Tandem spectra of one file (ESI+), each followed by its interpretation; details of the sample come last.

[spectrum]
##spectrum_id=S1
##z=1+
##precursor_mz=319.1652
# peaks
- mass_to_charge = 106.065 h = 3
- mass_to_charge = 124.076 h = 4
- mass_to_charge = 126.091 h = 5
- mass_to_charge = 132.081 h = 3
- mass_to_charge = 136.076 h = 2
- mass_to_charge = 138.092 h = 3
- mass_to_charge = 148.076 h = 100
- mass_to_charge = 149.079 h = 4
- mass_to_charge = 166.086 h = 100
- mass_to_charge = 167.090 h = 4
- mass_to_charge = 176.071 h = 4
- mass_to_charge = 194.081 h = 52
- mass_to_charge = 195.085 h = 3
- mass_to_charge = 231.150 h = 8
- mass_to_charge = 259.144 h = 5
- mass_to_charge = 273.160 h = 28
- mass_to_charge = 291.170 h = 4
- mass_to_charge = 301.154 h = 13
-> C17H23N2O4+; most likely C17H22N2O4 as [M+H]+. No structure assigned. RT 3.5 min.
Assigned peaks: 124.076 C7H10NO+ | 126.091 C7H12NO+ | 148.076 C9H10NO+ | 166.086 C9H12NO2+ | 176.071 C10H10NO2+ | 194.081 C10H12NO3+ | 231.150 C14H19N2O+ (C3H4O3 lost) | 259.144 C15H19N2O2+ (C2H4O2 lost) | 273.160 C16H21N2O2+ (CH2O2 lost) | 301.154 C17H21N2O3+ (H2O lost)

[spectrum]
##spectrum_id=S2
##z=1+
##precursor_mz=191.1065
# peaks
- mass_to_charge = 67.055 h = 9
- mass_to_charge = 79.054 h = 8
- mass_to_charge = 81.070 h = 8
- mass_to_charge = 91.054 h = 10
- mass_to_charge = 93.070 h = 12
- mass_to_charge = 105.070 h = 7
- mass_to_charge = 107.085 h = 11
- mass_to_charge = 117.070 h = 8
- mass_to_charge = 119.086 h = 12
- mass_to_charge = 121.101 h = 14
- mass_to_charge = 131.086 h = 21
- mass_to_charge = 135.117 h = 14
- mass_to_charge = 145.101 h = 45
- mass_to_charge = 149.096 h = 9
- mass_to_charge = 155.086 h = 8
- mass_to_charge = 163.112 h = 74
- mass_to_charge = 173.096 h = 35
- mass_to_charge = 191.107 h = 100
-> Composition C12H15O2+; not identified further. RT 3.5 min.
Assigned peaks: 67.055 C5H7+ | 79.054 C6H7+ | 81.070 C6H9+ | 91.054 C7H7+ | 93.070 C7H9+ (C5H6O2 lost) | 105.070 C8H9+ (C4H6O2 lost) | 107.085 C8H11+ (C4H4O2 lost) | 117.070 C9H9+ (C3H6O2 lost) | 119.086 C9H11+ (C3H4O2 lost) | 121.101 C9H13+ (C3H2O2 lost) | 131.086 C10H11+ (C2H4O2 lost) | 135.117 C10H15+ (C2O2 lost) | 145.101 C11H13+ (CH2O2 lost) | 149.096 C10H13O+ (C2H2O lost) | 155.086 C12H11+ (2 H2O lost) | 163.112 C11H15O+ (CO lost) | 173.096 C12H13O+ (H2O lost) | 191.107 precursor

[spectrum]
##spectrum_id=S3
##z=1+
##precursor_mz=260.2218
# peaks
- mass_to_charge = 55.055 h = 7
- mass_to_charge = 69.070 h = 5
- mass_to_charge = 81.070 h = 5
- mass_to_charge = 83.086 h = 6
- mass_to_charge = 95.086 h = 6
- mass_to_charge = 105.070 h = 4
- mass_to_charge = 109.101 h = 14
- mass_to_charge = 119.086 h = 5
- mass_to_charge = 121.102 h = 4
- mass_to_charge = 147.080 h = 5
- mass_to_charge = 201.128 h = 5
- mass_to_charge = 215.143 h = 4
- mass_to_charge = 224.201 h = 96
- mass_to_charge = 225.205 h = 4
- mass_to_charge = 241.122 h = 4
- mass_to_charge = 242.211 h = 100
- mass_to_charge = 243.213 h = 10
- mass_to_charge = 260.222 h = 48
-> C14H30NO3+; most likely C14H29NO3 as [M+H]+. No structure assigned. Class: Fatty Acyls. RT 3.5 min.
Assigned peaks: 55.055 C4H7+ | 69.070 C5H9+ | 81.070 C6H9+ | 83.086 C6H11+ | 95.086 C7H11+ | 105.070 C8H9+ | 109.101 C8H13+ | 119.086 C9H11+ | 224.201 C14H26NO+ (2 H2O lost) | 242.211 C14H28NO2+ (H2O lost) | 260.222 precursor

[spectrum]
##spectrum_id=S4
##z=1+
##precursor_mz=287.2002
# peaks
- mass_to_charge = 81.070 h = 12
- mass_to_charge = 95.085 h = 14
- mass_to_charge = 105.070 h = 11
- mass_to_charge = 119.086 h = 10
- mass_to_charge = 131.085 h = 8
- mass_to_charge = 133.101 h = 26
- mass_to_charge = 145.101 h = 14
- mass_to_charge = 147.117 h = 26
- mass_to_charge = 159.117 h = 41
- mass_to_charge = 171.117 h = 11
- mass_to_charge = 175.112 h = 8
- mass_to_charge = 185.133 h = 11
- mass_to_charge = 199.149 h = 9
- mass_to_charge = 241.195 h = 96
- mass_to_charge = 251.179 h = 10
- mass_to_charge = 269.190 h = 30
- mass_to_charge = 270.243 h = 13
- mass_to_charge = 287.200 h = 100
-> Composition C19H27O2+; not identified further. RT 3.5 min.
Assigned peaks: 81.070 C6H9+ | 95.085 C7H11+ | 105.070 C8H9+ | 119.086 C9H11+ | 131.085 C10H11+ | 133.101 C10H13+ | 145.101 C11H13+ | 147.117 C11H15+ | 159.117 C12H15+ | 171.117 C13H15+ | 175.112 C12H15O+ | 185.133 C14H17+ | 199.149 C15H19+ (C4H8O2 lost) | 241.195 C18H25+ (CH2O2 lost) | 251.179 C19H23+ (2 H2O lost) | 269.190 C19H25O+ (H2O lost) | 287.200 precursor

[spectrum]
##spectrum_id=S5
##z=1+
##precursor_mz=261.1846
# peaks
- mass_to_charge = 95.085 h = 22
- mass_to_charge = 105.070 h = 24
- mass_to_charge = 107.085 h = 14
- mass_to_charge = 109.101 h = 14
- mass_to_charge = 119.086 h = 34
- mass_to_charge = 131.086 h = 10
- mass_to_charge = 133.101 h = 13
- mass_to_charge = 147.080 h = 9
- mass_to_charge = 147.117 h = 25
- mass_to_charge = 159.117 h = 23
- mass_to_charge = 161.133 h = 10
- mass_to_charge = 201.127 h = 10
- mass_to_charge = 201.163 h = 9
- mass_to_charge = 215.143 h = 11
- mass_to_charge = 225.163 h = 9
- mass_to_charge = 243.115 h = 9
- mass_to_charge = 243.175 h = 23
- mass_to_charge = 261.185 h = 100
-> Composition C17H25O2+; not identified further. RT 3.6 min.
Assigned peaks: 95.085 C7H11+ | 105.070 C8H9+ | 107.085 C8H11+ | 109.101 C8H13+ | 119.086 C9H11+ | 131.086 C10H11+ | 133.101 C10H13+ | 147.080 C10H11O+ | 147.117 C11H15+ | 159.117 C12H15+ | 161.133 C12H17+ | 201.127 C14H17O+ (C3H8O lost) | 201.163 C15H21+ (C2H4O2 lost) | 215.143 C15H19O+ (C2H6O lost) | 225.163 C17H21+ (2 H2O lost) | 243.175 C17H23O+ (H2O lost) | 261.185 precursor

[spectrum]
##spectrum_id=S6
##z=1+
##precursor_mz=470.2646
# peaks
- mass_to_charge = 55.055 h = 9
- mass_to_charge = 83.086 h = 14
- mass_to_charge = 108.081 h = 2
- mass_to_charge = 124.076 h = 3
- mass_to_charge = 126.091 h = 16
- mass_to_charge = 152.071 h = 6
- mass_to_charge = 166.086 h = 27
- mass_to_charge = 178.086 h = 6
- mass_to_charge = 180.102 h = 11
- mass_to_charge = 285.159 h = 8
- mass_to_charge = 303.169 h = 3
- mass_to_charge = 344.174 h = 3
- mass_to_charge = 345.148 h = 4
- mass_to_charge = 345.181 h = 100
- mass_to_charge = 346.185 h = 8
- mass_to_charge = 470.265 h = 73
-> Composition C26H36N3O5+; not identified further. May be an in-source fragment. RT 3.6 min.
Assigned peaks: 55.055 C4H7+ | 83.086 C6H11+ | 126.091 C7H12NO+ | 152.071 C8H10NO2+ | 166.086 C9H12NO2+ | 178.086 C10H12NO2+ | 180.102 C10H14NO2+ | 285.159 C17H21N2O2+ | 345.148 C23H21O3+ | 345.181 C19H25N2O4+ | 470.265 precursor

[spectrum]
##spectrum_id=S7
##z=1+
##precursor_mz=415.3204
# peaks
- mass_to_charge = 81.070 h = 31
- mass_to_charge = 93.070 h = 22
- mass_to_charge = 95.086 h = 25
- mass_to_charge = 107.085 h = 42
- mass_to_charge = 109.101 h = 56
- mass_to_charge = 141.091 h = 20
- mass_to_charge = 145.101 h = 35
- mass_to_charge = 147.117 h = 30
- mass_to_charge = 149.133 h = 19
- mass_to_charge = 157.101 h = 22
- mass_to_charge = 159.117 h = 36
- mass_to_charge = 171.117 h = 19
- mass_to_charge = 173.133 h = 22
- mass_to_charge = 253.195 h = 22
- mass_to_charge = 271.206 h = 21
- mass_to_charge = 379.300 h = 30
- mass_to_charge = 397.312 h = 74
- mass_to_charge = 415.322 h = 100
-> Composition C27H43O3+; not identified further. RT 3.6 min.
Assigned peaks: 81.070 C6H9+ | 93.070 C7H9+ | 95.086 C7H11+ | 107.085 C8H11+ | 109.101 C8H13+ | 141.091 C8H13O2+ | 145.101 C11H13+ | 147.117 C11H15+ | 149.133 C11H17+ | 157.101 C12H13+ | 159.117 C12H15+ | 171.117 C13H15+ | 173.133 C13H17+ | 253.195 C19H25+ | 271.206 C19H27O+ | 379.300 C27H39O+ (2 H2O lost) | 397.312 C27H41O2+ (H2O lost) | 415.322 precursor

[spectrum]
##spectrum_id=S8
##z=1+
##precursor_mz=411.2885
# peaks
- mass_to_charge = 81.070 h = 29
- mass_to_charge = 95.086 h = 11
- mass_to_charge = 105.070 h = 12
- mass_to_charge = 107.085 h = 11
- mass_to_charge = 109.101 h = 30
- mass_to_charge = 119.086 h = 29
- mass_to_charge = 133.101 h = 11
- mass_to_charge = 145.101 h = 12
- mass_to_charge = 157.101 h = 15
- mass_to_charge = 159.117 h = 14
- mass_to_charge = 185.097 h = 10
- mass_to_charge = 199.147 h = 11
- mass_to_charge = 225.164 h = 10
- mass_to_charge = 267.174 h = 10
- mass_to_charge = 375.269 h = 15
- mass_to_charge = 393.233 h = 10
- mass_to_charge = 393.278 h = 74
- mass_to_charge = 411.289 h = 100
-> Composition C27H39O3+; not identified further. RT 3.6 min.
Assigned peaks: 81.070 C6H9+ | 95.086 C7H11+ | 105.070 C8H9+ | 107.085 C8H11+ | 109.101 C8H13+ | 119.086 C9H11+ | 133.101 C10H13+ | 145.101 C11H13+ | 157.101 C12H13+ | 159.117 C12H15+ | 185.097 C13H13O+ | 225.164 C17H21+ | 267.174 C19H23O+ | 375.269 C27H35O+ (2 H2O lost) | 393.278 C27H37O2+ (H2O lost) | 411.289 precursor

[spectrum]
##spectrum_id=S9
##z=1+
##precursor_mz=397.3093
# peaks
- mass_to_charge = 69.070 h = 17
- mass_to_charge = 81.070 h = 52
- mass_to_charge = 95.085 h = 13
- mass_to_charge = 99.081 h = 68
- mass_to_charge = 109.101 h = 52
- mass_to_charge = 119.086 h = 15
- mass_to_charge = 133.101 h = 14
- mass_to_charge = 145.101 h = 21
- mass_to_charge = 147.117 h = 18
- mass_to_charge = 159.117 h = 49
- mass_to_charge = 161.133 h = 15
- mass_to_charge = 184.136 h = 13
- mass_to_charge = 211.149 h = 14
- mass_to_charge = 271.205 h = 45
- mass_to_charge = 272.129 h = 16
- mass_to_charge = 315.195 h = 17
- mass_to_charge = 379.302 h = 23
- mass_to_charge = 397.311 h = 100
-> Composition C27H41O2+; not identified further. Class: Steroids and steroid derivatives. RT 3.6 min.
Assigned peaks: 69.070 C5H9+ | 81.070 C6H9+ | 95.085 C7H11+ | 99.081 C6H11O+ | 109.101 C8H13+ | 119.086 C9H11+ | 133.101 C10H13+ | 145.101 C11H13+ | 147.117 C11H15+ | 159.117 C12H15+ | 161.133 C12H17+ | 271.205 C19H27O+ | 397.311 precursor

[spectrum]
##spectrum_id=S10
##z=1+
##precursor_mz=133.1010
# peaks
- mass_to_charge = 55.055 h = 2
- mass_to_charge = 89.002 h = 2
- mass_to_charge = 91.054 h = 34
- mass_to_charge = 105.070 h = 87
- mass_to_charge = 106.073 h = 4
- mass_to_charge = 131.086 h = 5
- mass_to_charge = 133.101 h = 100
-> Composition C10H13+; not identified further. RT 3.6 min.
Assigned peaks: 91.054 C7H7+ (C3H6 lost) | 105.070 C8H9+ (C2H4 lost) | 133.101 precursor

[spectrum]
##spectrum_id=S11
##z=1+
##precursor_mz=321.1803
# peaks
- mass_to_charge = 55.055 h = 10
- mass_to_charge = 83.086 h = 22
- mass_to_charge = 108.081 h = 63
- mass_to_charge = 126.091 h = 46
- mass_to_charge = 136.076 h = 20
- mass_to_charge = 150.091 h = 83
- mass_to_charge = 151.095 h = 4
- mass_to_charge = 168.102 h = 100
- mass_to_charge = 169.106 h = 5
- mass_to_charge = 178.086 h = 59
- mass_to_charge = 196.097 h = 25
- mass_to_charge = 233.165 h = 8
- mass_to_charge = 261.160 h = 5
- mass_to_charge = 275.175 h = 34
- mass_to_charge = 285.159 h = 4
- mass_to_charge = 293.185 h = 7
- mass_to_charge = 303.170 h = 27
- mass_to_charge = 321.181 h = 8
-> Composition C17H25N2O4+; not identified further. RT 3.6 min.
Assigned peaks: 55.055 C4H7+ | 83.086 C6H11+ | 108.081 C7H10N+ | 126.091 C7H12NO+ | 136.076 C8H10NO+ | 150.091 C9H12NO+ | 168.102 C9H14NO2+ | 178.086 C10H12NO2+ | 196.097 C10H14NO3+ | 233.165 C14H21N2O+ (C3H4O3 lost) | 261.160 C15H21N2O2+ (C2H4O2 lost) | 275.175 C16H23N2O2+ (CH2O2 lost) | 285.159 C17H21N2O2+ (2 H2O lost) | 293.185 C16H25N2O3+ (CO lost) | 303.170 C17H23N2O3+ (H2O lost) | 321.181 precursor

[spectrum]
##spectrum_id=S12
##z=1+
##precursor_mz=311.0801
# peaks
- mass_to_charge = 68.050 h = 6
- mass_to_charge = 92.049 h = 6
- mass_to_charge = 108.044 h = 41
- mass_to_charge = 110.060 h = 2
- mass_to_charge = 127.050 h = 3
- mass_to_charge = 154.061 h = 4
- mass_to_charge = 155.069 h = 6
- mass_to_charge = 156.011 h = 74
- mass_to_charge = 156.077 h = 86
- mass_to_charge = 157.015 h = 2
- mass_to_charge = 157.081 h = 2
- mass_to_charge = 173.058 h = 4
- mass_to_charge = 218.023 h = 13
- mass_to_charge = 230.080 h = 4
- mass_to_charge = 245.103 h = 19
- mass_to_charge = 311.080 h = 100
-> [M+H]+, C12H14N4O4S, COc1cc(NS(=O)(=O)c2ccc(N)cc2)nc(OC)n1, Sulfadimethoxine [level 2] The isomer Sulfadoxine (COc1ncnc(NS(=O)(=O)c2ccc(N)cc2)c1OC) fits about as well. (Benzene and substituted derivatives). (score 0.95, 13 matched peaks). RT 3.7 min.
Assigned peaks: 92.049 C6H6N+ | 108.044 C6H6NO+ | 110.060 C6H8NO+ | 127.050 C5H7N2O2+ | 154.061 C6H8N3O2+ | 156.011 C6H6NO2S+ | 156.077 C6H10N3O2+ | 218.023 C6H8N3O4S+ (C6H7N lost) | 245.103 C12H13N4O2+ (H2O2S lost) | 311.080 precursor

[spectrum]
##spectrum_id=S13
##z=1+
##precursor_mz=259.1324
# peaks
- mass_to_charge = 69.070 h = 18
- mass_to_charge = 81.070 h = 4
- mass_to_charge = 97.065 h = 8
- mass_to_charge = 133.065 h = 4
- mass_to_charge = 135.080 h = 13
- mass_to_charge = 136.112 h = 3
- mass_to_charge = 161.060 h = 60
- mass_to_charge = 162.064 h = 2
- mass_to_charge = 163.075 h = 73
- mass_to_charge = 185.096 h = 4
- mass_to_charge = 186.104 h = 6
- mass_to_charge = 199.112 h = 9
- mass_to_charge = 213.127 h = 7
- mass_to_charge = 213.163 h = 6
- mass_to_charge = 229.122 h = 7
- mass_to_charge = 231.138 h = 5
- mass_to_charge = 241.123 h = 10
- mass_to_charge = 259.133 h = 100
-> Composition C16H19O3+; not identified further. RT 3.7 min.
Assigned peaks: 69.070 C5H9+ | 81.070 C6H9+ | 97.065 C6H9O+ | 133.065 C9H9O+ | 135.080 C9H11O+ | 161.060 C10H9O2+ (C6H10O lost) | 163.075 C10H11O2+ (C6H8O lost) | 185.096 C13H13O+ (C3H6O2 lost) | 199.112 C14H15O+ (C2H4O2 lost) | 213.127 C15H17O+ (CH2O2 lost) | 229.122 C15H17O2+ (CH2O lost) | 231.138 C15H19O2+ (CO lost) | 241.123 C16H17O2+ (H2O lost) | 259.133 precursor

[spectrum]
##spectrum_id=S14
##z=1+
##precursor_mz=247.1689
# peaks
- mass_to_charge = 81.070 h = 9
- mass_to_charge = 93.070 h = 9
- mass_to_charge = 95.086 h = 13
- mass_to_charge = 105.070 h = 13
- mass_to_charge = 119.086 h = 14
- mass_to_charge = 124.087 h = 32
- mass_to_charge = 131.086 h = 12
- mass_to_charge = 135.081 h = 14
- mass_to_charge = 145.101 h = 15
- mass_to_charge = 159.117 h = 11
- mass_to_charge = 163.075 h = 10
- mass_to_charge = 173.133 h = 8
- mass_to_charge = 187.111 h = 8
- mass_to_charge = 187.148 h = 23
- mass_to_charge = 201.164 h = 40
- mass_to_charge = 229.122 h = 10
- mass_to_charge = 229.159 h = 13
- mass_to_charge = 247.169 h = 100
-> Composition C16H23O2+; not identified further. RT 3.7 min.
Assigned peaks: 81.070 C6H9+ | 93.070 C7H9+ | 95.086 C7H11+ | 105.070 C8H9+ | 119.086 C9H11+ | 131.086 C10H11+ | 135.081 C9H11O+ | 145.101 C11H13+ | 159.117 C12H15+ (C4H8O2 lost) | 163.075 C10H11O2+ (C6H12 lost) | 173.133 C13H17+ (C3H6O2 lost) | 187.111 C13H15O+ (C3H8O lost) | 187.148 C14H19+ (C2H4O2 lost) | 201.164 C15H21+ (CH2O2 lost) | 229.159 C16H21O+ (H2O lost) | 247.169 precursor

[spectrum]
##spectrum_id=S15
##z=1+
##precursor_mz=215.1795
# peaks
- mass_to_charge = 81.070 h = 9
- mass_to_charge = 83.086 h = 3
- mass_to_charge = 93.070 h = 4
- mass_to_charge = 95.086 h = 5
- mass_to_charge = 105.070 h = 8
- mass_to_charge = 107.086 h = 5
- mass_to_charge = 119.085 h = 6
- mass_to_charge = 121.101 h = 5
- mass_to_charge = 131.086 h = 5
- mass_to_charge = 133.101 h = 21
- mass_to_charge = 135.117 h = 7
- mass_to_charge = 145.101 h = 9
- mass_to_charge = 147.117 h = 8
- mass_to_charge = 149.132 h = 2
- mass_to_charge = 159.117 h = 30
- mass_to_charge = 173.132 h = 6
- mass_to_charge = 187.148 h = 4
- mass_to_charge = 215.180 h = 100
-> Composition C16H23+; not identified further. RT 3.8 min.
Assigned peaks: 81.070 C6H9+ | 83.086 C6H11+ | 93.070 C7H9+ | 95.086 C7H11+ | 105.070 C8H9+ | 107.086 C8H11+ | 119.085 C9H11+ (C7H12 lost) | 121.101 C9H13+ (C7H10 lost) | 131.086 C10H11+ (C6H12 lost) | 133.101 C10H13+ (C6H10 lost) | 135.117 C10H15+ (C6H8 lost) | 145.101 C11H13+ (C5H10 lost) | 147.117 C11H15+ (C5H8 lost) | 149.132 C11H17+ (C5H6 lost) | 159.117 C12H15+ (C4H8 lost) | 173.132 C13H17+ (C3H6 lost) | 187.148 C14H19+ (C2H4 lost) | 215.180 precursor

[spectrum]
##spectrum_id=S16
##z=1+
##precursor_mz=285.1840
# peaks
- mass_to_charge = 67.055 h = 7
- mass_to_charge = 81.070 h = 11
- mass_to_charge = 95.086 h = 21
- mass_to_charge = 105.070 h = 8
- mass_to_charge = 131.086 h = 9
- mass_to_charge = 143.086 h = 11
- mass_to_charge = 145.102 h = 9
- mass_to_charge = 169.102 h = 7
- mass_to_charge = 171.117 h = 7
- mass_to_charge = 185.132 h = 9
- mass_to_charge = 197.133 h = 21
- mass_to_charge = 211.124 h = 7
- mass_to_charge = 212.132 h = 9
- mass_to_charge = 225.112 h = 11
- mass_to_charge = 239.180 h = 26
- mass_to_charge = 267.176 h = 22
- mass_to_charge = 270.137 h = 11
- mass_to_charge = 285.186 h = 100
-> Composition C19H25O2+; not identified further. RT 3.8 min.
Assigned peaks: 67.055 C5H7+ | 81.070 C6H9+ | 95.086 C7H11+ | 105.070 C8H9+ | 131.086 C10H11+ | 143.086 C11H11+ | 145.102 C11H13+ | 169.102 C13H13+ | 171.117 C13H15+ | 185.132 C14H17+ | 197.133 C15H17+ (C4H8O2 lost) | 239.180 C18H23+ (CH2O2 lost) | 267.176 C19H23O+ (H2O lost) | 285.186 precursor

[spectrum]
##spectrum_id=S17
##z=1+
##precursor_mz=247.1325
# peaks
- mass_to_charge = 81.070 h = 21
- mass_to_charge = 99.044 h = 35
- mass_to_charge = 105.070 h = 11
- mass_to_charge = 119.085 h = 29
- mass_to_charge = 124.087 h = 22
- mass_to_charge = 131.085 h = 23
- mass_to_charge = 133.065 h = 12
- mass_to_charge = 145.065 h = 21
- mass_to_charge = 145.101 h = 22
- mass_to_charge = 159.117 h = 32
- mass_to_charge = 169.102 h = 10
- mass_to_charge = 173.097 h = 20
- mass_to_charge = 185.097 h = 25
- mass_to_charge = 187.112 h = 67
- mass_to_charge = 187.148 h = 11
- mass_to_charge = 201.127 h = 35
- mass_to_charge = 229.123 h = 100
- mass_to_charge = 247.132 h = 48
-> Composition C15H19O3+; not identified further. RT 3.8 min.
Assigned peaks: 81.070 C6H9+ | 99.044 C5H7O2+ | 105.070 C8H9+ | 119.085 C9H11+ | 131.085 C10H11+ | 133.065 C9H9O+ | 145.065 C10H9O+ | 145.101 C11H13+ | 159.117 C12H15+ (C3H4O3 lost) | 169.102 C13H13+ (C2H6O3 lost) | 173.097 C12H13O+ (C3H6O2 lost) | 185.097 C13H13O+ (C2H6O2 lost) | 187.112 C13H15O+ (C2H4O2 lost) | 201.127 C14H17O+ (CH2O2 lost) | 229.123 C15H17O2+ (H2O lost) | 247.132 precursor

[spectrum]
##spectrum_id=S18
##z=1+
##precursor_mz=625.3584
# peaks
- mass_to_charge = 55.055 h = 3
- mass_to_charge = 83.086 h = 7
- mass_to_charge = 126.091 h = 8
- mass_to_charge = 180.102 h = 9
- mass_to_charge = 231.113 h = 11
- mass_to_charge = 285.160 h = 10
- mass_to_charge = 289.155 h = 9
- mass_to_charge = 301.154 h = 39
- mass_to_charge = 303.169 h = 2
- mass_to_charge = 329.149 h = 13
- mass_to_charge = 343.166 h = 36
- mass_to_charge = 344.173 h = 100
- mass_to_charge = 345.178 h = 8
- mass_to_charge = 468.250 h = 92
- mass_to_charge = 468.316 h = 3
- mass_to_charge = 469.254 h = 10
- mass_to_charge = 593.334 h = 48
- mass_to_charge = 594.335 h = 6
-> C34H49N4O7+; most likely C34H48N4O7 as [M+H]+. No structure assigned. Class: Tetrapyrroles and derivatives. RT 3.8 min.
Assigned peaks: 83.086 C6H11+ | 126.091 C7H12NO+ | 180.102 C10H14NO2+ | 231.113 C13H15N2O2+ | 285.160 C17H21N2O2+ | 289.155 C16H21N2O3+ | 301.154 C17H21N2O3+ | 329.149 C18H21N2O4+ | 343.166 C19H23N2O4+ | 344.173 C19H24N2O4+• | 468.250 C26H34N3O5+ | 593.334 C33H45N4O6+ (CH4O lost)

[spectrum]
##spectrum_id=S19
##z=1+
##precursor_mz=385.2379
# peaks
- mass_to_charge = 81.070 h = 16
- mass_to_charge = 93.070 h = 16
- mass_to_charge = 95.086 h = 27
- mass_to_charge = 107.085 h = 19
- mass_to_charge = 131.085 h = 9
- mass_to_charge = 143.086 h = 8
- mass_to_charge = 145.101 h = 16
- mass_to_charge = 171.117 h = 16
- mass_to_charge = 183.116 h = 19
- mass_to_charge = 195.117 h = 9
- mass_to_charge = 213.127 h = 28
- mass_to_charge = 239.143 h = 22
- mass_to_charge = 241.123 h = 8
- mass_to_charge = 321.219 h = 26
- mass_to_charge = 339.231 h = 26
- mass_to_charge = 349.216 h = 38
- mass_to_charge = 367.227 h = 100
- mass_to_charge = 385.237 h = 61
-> Composition C24H33O4+; not identified further. RT 3.8 min.
Assigned peaks: 81.070 C6H9+ | 93.070 C7H9+ | 95.086 C7H11+ | 107.085 C8H11+ | 131.085 C10H11+ | 143.086 C11H11+ | 145.101 C11H13+ | 171.117 C13H15+ | 183.116 C14H15+ | 195.117 C15H15+ | 213.127 C15H17O+ | 239.143 C17H19O+ | 241.123 C16H17O2+ | 339.231 C23H31O2+ (CH2O2 lost) | 349.216 C24H29O2+ (2 H2O lost) | 367.227 C24H31O3+ (H2O lost) | 385.237 precursor

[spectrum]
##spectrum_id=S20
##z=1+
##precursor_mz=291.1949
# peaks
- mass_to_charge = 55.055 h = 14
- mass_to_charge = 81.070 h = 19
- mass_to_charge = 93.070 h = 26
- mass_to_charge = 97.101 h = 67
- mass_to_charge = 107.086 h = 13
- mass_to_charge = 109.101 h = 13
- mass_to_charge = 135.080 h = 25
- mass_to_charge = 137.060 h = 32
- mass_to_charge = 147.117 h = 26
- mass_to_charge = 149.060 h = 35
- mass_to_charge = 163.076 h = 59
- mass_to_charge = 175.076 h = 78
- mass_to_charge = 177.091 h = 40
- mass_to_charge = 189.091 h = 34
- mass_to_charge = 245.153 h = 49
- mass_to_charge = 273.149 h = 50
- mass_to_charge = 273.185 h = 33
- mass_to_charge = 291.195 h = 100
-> Composition C18H27O3+; not identified further. RT 3.9 min.
Assigned peaks: 55.055 C4H7+ | 81.070 C6H9+ | 93.070 C7H9+ | 97.101 C7H13+ | 107.086 C8H11+ | 109.101 C8H13+ | 135.080 C9H11O+ | 137.060 C8H9O2+ | 147.117 C11H15+ | 149.060 C9H9O2+ | 163.076 C10H11O2+ | 175.076 C11H11O2+ | 177.091 C11H13O2+ | 189.091 C12H13O2+ | 245.153 C16H21O2+ (C2H6O lost) | 273.185 C18H25O2+ (H2O lost) | 291.195 precursor

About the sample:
Species: Rattus norvegicus
MS platform: Q Exactive
Preparation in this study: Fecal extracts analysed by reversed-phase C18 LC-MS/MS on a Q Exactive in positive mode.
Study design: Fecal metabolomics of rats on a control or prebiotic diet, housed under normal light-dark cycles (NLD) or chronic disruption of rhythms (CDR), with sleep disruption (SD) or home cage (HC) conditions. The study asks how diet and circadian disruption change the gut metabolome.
Material: feces
Setting: normal light-dark cycle
Treatment: prebiotic diet
Data set: ONR Primary - Rat - fecal
Repository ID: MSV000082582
